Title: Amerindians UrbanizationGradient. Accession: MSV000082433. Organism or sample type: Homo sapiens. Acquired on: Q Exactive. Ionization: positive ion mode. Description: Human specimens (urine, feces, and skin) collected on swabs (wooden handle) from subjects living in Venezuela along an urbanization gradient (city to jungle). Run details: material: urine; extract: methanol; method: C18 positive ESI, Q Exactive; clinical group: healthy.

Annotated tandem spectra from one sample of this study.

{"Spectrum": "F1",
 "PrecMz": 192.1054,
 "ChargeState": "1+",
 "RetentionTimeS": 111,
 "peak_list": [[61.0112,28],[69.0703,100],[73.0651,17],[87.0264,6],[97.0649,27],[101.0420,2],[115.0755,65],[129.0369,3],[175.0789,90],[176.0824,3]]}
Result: The ion is C8H18NO2S+. Confidence 1.00.
Peak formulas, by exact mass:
- 175.0789 C8H15O2S+ loss of NH3
- 115.0755 C6H11O2+ loss of C2H7NS
- 97.0649 C6H9O+ loss of C2H9NOS
- 87.0264 C4H7S+ loss of C4H11NO2
- 73.0651 C4H9O+ loss of C4H9NOS
- 69.0703 C5H9+ loss of C3H9NO2S
- 61.0112 C2H5S+ loss of C6H13NO2

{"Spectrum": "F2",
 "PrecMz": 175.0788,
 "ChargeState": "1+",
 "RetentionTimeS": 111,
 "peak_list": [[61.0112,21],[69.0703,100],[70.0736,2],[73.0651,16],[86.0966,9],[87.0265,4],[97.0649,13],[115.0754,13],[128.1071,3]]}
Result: The ion is C8H15O2S+. Confidence 0.94.
Peak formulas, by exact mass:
- 115.0754 C6H11O2+ loss of C2H4S
- 97.0649 C6H9O+ loss of C2H6OS
- 73.0651 C4H9O+ loss of C4H6OS
- 69.0703 C5H9+ loss of C3H6O2S
- 61.0112 C2H5S+ loss of C6H10O2

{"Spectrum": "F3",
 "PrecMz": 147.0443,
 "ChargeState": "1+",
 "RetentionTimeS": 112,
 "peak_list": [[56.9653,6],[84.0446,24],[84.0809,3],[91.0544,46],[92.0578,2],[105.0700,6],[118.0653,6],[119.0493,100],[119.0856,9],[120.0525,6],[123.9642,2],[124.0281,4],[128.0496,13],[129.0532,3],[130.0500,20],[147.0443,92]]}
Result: The ion is C9H7O2+. Confidence 1.00.
Peak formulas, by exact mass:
- 147.0443 precursor
- 119.0493 C8H7O+ loss of CO
- 91.0544 C7H7+ loss of C2O2

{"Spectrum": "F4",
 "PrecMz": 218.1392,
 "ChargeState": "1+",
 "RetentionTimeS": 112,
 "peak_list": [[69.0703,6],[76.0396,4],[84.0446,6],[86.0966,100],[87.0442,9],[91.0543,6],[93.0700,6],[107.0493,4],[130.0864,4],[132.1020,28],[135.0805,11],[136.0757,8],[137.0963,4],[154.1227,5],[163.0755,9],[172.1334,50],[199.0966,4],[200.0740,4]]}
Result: The ion is C10H20NO4+. Class: Carboxylic acids and derivatives. Confidence 1.00.
Peak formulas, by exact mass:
- 172.1334 C9H18NO2+ loss of CH2O2
- 154.1227 C9H16NO+ loss of CH2O2 + H2O
- 136.0757 C8H10NO+ loss of C2H10O3
- 135.0805 C9H11O+ loss of CH9NO3
- 132.1020 C6H14NO2+ loss of C4H6O2
- 130.0864 C6H12NO2+ loss of C4H8O2
- 93.0700 C7H9+ loss of C3H11NO4
- 91.0543 C7H7+ loss of C3H13NO4
- 87.0442 C4H7O2+ loss of C6H13NO2
- 86.0966 C5H12N+ loss of C5H8O4
- 84.0446 C4H6NO+ loss of C6H14O3
- 69.0703 C5H9+ loss of C5H11NO4

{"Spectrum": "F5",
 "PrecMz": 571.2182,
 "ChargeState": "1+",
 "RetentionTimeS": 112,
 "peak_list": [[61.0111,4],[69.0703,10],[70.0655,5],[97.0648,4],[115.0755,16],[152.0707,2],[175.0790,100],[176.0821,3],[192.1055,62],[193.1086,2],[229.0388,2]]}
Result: Not annotated.

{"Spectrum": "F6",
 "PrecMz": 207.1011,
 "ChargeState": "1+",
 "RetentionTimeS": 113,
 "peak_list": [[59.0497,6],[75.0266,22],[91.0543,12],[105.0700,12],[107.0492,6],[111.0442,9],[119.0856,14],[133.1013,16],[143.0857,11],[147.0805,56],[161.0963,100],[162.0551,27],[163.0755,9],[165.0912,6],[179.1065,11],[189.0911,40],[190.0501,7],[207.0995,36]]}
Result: The ion is C12H15O3+. Confidence 1.00.
Peak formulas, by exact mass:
- 207.0995 precursor
- 189.0911 C12H13O2+ loss of H2O
- 179.1065 C11H15O2+ loss of CO
- 165.0912 C10H13O2+ loss of C2H2O
- 163.0755 C10H11O2+ loss of C2H4O
- 161.0963 C11H13O+ loss of CH2O2
- 147.0805 C10H11O+ loss of C2H4O2
- 143.0857 C11H11+ loss of CH2O2 + H2O
- 133.1013 C10H13+ loss of C2H2O3
- 119.0856 C9H11+ loss of C3H4O3
- 111.0442 C6H7O2+ loss of C6H8O
- 107.0492 C7H7O+ loss of C5H8O2
- 105.0700 C8H9+ loss of C4H6O3
- 91.0543 C7H7+ loss of C5H8O3
- 59.0497 C3H7O+ loss of C9H8O2

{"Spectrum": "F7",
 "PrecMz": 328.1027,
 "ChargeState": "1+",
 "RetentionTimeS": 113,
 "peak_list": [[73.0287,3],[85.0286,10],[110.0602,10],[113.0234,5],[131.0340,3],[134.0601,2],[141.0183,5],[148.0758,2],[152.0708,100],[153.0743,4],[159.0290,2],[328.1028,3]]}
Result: Acetaminophen glucuronide, C14H17NO8, [M+H]+, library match (level 2). SMILES CC(O)=Nc1ccc(OC2OC(C(=O)O)C(O)C(O)C2O)cc1 Stereochemistry is not determined. Belongs to Organic oxygen compounds / Organooxygen compounds.
Peak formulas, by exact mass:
- 328.1028 precursor
- 159.0290 C6H7O5+ loss of C8H11NO3
- 152.0708 C8H10NO2+ loss of C6H8O6
- 141.0183 C6H5O4+ loss of C8H13NO4
- 131.0340 C5H7O4+ loss of C9H11NO4
- 113.0234 C5H5O3+
- 110.0602 C6H8NO+
- 85.0286 C4H5O2+
- 73.0287 C3H5O2+

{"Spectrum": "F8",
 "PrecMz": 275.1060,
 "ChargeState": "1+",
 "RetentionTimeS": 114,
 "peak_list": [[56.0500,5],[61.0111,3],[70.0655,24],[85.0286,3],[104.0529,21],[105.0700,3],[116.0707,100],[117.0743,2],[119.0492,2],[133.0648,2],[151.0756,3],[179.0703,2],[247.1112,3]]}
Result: Ion C11H19N2O4S+, likely [M+H]+ of C11H18N2O4S; structure open. Class: Carboxylic acids and derivatives. Confidence 0.99.
Chance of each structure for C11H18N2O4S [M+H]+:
- 0.23 CSCCC(NC=O)C(=O)N1CCCC1C(=O)O (in silico)
- 0.77 something else
Peak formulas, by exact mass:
- 116.0707 C5H10NO2+ loss of C6H9NO2S
- 104.0529 C4H10NS+ loss of C7H9NO4
- 70.0655 C4H8N+
- 56.0500 C3H6N+

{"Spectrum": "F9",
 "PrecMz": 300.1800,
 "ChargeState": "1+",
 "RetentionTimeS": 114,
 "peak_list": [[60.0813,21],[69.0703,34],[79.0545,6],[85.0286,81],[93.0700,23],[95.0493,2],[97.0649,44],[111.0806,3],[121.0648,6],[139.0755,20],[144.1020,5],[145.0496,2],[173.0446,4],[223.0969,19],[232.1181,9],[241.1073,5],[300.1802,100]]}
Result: acylcarnitine; CAR 8:2;O; C15H25NO5; [M+H]+.
Peak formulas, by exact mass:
- 300.1802 precursor
- 241.1073 C12H17O5+ loss of C3H9N
- 232.1181 C10H18NO5+ loss of C5H8
- 223.0969 C12H15O4+ loss of C3H11NO
- 173.0446 C7H9O5+ loss of C8H17N
- 144.1020 C7H14NO2+ loss of C8H12O3
- 139.0755 C8H11O2+ loss of C7H15NO3
- 121.0648 C8H9O+ loss of C7H17NO4
- 111.0806 C7H11O+ loss of C8H15NO4
- 97.0649 C6H9O+
- 93.0700 C7H9+
- 85.0286 C4H5O2+
- 79.0545 C6H7+
- 69.0703 C5H9+
- 60.0813 C3H10N+

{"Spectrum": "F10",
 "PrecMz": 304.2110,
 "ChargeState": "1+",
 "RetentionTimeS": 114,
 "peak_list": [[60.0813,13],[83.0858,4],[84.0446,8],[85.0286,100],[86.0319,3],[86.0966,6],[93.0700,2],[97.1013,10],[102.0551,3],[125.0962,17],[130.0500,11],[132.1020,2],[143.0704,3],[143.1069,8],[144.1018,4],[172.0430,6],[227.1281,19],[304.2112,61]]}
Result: Lipid: CAR 8:0;O (C15H29NO5, [M+H]+).
Peak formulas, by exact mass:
- 304.2112 precursor
- 227.1281 C12H19O4+ loss of C3H11NO
- 143.1069 C8H15O2+ loss of C7H15NO3
- 130.0500 C5H8NO3+ loss of C10H22O2
- 125.0962 C8H13O+ loss of C7H17NO4
- 97.1013 C7H13+
- 86.0966 C5H12N+
- 85.0286 C4H5O2+
- 84.0446 C4H6NO+
- 83.0858 C6H11+
- 60.0813 C3H10N+

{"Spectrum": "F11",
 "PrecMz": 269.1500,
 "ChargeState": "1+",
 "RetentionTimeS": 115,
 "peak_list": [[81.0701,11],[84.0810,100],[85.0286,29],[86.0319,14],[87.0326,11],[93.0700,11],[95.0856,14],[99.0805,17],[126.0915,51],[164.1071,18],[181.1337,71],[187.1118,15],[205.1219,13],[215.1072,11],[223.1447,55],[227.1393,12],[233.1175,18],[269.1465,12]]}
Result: Ion C13H21N2O4+, likely [M+H]+ of C13H20N2O4; structure open. Class: Carboxylic acids and derivatives. Confidence 0.95.
Chance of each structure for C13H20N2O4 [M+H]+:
- 0.15 C#CCCC(=O)NCCCCC(NC(C)=O)C(=O)O (in silico)
- 0.04 CC(=O)NC(CCCCNCc1ccco1)C(=O)O
- 0.81 something else
Peak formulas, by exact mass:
- 227.1393 C11H19N2O3+ loss of C2H2O
- 223.1447 C12H19N2O2+ loss of CH2O2
- 181.1337 C10H17N2O+ loss of C3H4O3
- 164.1071 C10H14NO+ loss of C3H7NO3
- 126.0915 C7H12NO+ loss of C6H9NO3
- 99.0805 C6H11O+ loss of C7H10N2O3
- 95.0856 C7H11+ loss of C6H10N2O4
- 93.0700 C7H9+ loss of C6H12N2O4
- 85.0286 C4H5O2+ loss of C9H16N2O2
- 84.0810 C5H10N+ loss of C8H11NO4
- 81.0701 C6H9+ loss of C7H12N2O4

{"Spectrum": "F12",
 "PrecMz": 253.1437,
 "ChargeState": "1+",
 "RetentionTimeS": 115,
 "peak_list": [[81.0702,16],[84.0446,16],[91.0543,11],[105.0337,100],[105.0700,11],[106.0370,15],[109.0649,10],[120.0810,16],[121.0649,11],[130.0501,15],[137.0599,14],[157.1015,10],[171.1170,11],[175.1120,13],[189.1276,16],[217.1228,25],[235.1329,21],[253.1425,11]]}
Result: Ion C14H21O4+; neutral C14H20O4, RDBE 5; structure open.
Peak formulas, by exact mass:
- 253.1425 precursor
- 235.1329 C14H19O3+ loss of H2O
- 217.1228 C14H17O2+ loss of 2 H2O
- 189.1276 C13H17O+ loss of CH2O2 + H2O
- 175.1120 C12H15O+ loss of C2H6O3
- 171.1170 C13H15+ loss of CH6O4
- 157.1015 C12H13+ loss of C2H8O4
- 137.0599 C8H9O2+ loss of C6H12O2
- 121.0649 C8H9O+ loss of C6H12O3
- 109.0649 C7H9O+ loss of C7H12O3
- 105.0700 C8H9+ loss of C6H12O4
- 105.0337 C7H5O+ loss of C7H16O3
- 91.0543 C7H7+ loss of C7H14O4
- 81.0702 C6H9+ loss of C8H12O4

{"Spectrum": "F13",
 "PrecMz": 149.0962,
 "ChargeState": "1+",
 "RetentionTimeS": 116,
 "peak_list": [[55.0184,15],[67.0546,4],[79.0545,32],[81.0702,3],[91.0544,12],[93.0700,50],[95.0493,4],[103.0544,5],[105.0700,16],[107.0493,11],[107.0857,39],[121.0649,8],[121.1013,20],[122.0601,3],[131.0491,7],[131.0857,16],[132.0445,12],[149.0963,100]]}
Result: The ion is C10H13O+. Confidence 1.00.
Peak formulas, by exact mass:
- 149.0963 precursor
- 131.0857 C10H11+ loss of H2O
- 121.1013 C9H13+ loss of CO
- 121.0649 C8H9O+ loss of C2H4
- 107.0857 C8H11+ loss of C2H2O
- 107.0493 C7H7O+ loss of C3H6
- 105.0700 C8H9+ loss of C2H4O
- 103.0544 C8H7+ loss of C2H6O
- 95.0493 C6H7O+ loss of C4H6
- 93.0700 C7H9+ loss of C3H4O
- 91.0544 C7H7+ loss of C3H6O
- 81.0702 C6H9+ loss of C4H4O
- 79.0545 C6H7+ loss of C4H6O
- 67.0546 C5H7+ loss of C5H6O
- 55.0184 C3H3O+ loss of C7H10

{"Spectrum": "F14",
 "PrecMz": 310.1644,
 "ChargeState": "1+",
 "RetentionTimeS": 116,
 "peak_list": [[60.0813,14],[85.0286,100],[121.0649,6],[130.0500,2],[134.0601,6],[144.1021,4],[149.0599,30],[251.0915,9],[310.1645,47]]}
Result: The ion is C16H24NO5+. Class: Fatty Acyls. Confidence 0.94.
Peak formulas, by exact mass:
- 310.1645 precursor
- 251.0915 C13H15O5+ loss of C3H9N
- 149.0599 C9H9O2+ loss of C7H15NO3
- 134.0601 C8H8NO+ loss of C8H16O4
- 121.0649 C8H9O+ loss of C8H15NO4
- 85.0286 C4H5O2+
- 60.0813 C3H10N+

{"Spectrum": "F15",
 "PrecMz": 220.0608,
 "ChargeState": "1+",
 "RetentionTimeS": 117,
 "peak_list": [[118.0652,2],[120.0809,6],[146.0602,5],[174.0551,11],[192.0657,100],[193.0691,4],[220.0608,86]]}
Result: Ion C11H10NO4+, likely [M+H]+ of C11H9NO4; structure open. Class: Quinolines and derivatives. Confidence 0.98.
Chance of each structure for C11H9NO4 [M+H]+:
- 0.21 4-hydroxy-8-methoxyquinoline-2-carboxylic acid, COc1cccc2c(O)cc(C(=O)O)nc12
- 0.03 3-hydroxy-1-methyl-4-oxoquinoline-2-carboxylic acid, Cn1c(C(=O)O)c(O)c(=O)c2ccccc21
- 0.76 something else
Peak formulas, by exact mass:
- 220.0608 precursor
- 192.0657 C10H10NO3+ loss of CO
- 174.0551 C10H8NO2+ loss of CH2O2
- 146.0602 C9H8NO+ loss of C2H2O3
- 120.0809 C8H10N+ loss of C3O4

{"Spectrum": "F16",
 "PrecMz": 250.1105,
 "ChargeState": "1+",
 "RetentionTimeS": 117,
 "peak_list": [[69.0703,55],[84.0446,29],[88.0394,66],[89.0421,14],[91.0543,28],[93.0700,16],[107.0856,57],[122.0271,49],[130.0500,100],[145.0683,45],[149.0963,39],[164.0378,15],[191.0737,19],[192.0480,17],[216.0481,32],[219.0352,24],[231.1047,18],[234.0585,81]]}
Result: The ion is C10H20NO4S+. Another ion of the same compound would help confirm this. Confidence 0.95.
Peak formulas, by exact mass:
- 191.0737 C8H15O3S+ loss of C2H5NO
- 164.0378 C5H10NO3S+ loss of C5H10O
- 149.0963 C10H13O+ loss of H7NO3S
- 145.0683 C7H13OS+ loss of C3H7NO3
- 130.0500 C5H8NO3+ loss of C5H12OS
- 122.0271 C3H8NO2S+ loss of C7H12O2
- 107.0856 C8H11+ loss of C2H9NO4S
- 93.0700 C7H9+ loss of C3H11NO4S
- 91.0543 C7H7+ loss of C3H13NO4S
- 88.0394 C3H6NO2+ loss of C7H14O2S
- 84.0446 C4H6NO+ loss of C6H14O3S
- 69.0703 C5H9+ loss of C5H11NO4S

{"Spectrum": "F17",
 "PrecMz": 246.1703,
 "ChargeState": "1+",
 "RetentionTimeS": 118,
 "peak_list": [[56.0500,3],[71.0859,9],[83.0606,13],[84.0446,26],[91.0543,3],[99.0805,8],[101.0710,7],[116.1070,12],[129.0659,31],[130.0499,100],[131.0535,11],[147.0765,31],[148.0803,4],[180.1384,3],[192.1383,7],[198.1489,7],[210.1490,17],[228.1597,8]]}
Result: The ion is C12H24NO4+. Confidence 0.99.
Peak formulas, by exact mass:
- 228.1597 C12H22NO3+ loss of H2O
- 210.1490 C12H20NO2+ loss of 2 H2O
- 198.1489 C11H20NO2+ loss of CH4O2
- 192.1383 C12H18NO+ loss of 3 H2O
- 130.0499 C5H8NO3+ loss of C7H16O
- 116.1070 C6H14NO+ loss of C6H10O3
- 99.0805 C6H11O+ loss of C6H13NO3
- 84.0446 C4H6NO+ loss of C8H18O3
- 71.0859 C5H11+ loss of C7H13NO4

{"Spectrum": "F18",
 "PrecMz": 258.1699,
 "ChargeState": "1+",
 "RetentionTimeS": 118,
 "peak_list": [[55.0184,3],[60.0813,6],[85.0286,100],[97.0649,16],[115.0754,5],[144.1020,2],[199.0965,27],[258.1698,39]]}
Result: [M+H]+ of CAR 6:1, C13H23NO4 (rule-based lipid annotation).
Peak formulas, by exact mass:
- 258.1698 precursor
- 199.0965 C10H15O4+ loss of C3H9N
- 115.0754 C6H11O2+ loss of C7H13NO2
- 97.0649 C6H9O+ loss of C7H15NO3
- 85.0286 C4H5O2+ loss of C9H19NO2
- 60.0813 C3H10N+ loss of C10H14O4

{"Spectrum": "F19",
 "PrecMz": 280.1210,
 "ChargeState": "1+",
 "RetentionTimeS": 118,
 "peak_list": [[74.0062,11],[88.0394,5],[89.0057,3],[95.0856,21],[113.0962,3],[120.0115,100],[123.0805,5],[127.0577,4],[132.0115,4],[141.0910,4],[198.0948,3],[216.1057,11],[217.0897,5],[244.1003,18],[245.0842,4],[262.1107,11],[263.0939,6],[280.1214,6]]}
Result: Ion C11H22NO5S+, likely [M+H]+ of C11H21NO5S; structure open. Class: Carboxylic acids and derivatives. Confidence 0.99.
Chance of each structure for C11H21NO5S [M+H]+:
- 0.15 CCCCCC(O)C(SCC(N)C(=O)O)C(=O)O (in silico)
- 0.85 something else
Peak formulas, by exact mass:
- 280.1214 precursor
- 263.0939 C11H19O5S+ loss of NH3
- 262.1107 C11H20NO4S+ loss of H2O
- 244.1003 C11H18NO3S+ loss of 2 H2O
- 217.0897 C10H17O3S+ loss of CH5NO2
- 216.1057 C10H18NO2S+ loss of CH2O2 + H2O
- 127.0577 C7H11S+ loss of C4H11NO5
- 123.0805 C8H11O+ loss of C3H11NO4S
- 120.0115 C3H6NO2S+ loss of C8H16O3
- 95.0856 C7H11+ loss of C4H11NO5S
- 88.0394 C3H6NO2+ loss of C8H16O3S
- 74.0062 C2H4NS+

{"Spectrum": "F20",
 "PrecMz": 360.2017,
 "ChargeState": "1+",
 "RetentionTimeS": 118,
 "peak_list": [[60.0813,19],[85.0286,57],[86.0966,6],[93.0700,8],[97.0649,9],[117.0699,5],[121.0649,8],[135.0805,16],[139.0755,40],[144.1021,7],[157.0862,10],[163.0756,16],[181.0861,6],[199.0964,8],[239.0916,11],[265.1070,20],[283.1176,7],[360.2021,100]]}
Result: Ion C17H30NO7+, likely [M+H]+ of C17H29NO7; structure open. Class: Fatty Acyls. Confidence 0.93.
Peak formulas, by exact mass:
- 360.2021 precursor
- 283.1176 C14H19O6+ loss of C3H11NO
- 265.1070 C14H17O5+ loss of C3H13NO2
- 199.0964 C10H15O4+ loss of C7H15NO3
- 181.0861 C10H13O3+ loss of C7H17NO4
- 163.0756 C10H11O2+ loss of C7H19NO5
- 157.0862 C8H13O3+
- 144.1021 C7H14NO2+
- 139.0755 C8H11O2+
- 135.0805 C9H11O+
- 121.0649 C8H9O+
- 117.0699 C9H9+
- 97.0649 C6H9O+
- 93.0700 C7H9+
- 86.0966 C5H12N+
- 85.0286 C4H5O2+
- 60.0813 C3H10N+
